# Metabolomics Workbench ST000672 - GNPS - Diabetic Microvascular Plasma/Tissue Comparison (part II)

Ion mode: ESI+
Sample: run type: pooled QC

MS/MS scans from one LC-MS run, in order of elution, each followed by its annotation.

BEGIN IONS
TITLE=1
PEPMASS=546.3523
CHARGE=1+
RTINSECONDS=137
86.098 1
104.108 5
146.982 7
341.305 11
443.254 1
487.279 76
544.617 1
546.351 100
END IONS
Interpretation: LPC 18:0, C26H54NO7P, [M+Na]+ (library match). The spectrum gives chain length, not branching or attachment site. Belongs to lysophosphatidylcholine.
Peak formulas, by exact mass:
  104.108 C5H14NO+
  146.982 C2H5NaO4P+
  341.305 C21H41O3+
  443.254 C21H41NaO6P+ (loss of C5H13NO)
  487.279 C23H45NaO7P+ (loss of C3H9N)
  546.351 precursor

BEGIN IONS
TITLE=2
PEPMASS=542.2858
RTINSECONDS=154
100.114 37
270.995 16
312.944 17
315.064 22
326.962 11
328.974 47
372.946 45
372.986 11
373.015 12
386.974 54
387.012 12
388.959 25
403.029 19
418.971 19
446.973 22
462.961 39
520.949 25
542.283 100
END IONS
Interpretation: No annotation.

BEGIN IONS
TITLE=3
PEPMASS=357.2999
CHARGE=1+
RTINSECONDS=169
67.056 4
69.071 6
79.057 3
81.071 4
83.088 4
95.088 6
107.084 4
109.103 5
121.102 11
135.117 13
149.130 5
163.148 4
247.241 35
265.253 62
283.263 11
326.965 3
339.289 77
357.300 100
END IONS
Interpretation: C21H40O4, seen as [M+H]+: MG 18:1.
Peak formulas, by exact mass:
  69.071 C5H9+
  81.071 C6H9+
  121.102 C9H13+
  135.117 C10H15+
  163.148 C12H19+ (loss of C9H22O4)
  247.241 C18H31+ (loss of C3H10O4)
  265.253 C18H33O+ (loss of C3H8O3)
  283.263 C18H35O2+ (loss of C3H6O2)
  339.289 C21H39O3+ (loss of H2O)
  357.300 precursor

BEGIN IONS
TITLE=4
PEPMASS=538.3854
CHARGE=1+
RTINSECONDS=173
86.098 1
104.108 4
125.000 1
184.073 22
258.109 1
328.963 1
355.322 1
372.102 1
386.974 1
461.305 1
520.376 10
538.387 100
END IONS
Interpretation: LPC 19:0, C27H56NO7P, [M+H]+; lysophosphatidylcholine by its class-specific fragments. The spectrum gives chain length, not branching or attachment site.
Peak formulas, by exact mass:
  104.108 C5H14NO+
  125.000 C2H6O4P+
  184.073 C5H15NO4P+
  355.322 C22H43O3+ (loss of C5H14NO4P)
  520.376 C27H55NO6P+ (loss of H2O)
  538.387 precursor

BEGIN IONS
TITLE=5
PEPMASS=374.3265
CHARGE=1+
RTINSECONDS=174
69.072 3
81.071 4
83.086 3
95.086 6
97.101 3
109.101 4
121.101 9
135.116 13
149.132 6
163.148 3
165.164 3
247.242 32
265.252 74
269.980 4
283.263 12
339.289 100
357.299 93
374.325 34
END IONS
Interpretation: [M+NH4]+ of MG 18:1, C21H40O4. Estimated probability 0.91.
Peak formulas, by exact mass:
  81.071 C6H9+
  95.086 C7H11+
  109.101 C8H13+
  121.101 C9H13+
  149.132 C11H17+
  247.242 C18H31+ (loss of C3H13NO4)
  265.252 C18H33O+ (loss of C3H11NO3)
  283.263 C18H35O2+ (loss of C3H9NO2)
  339.289 C21H39O3+ (loss of H2O + NH3)
  357.299 C21H41O4+ (loss of NH3)
  374.325 precursor
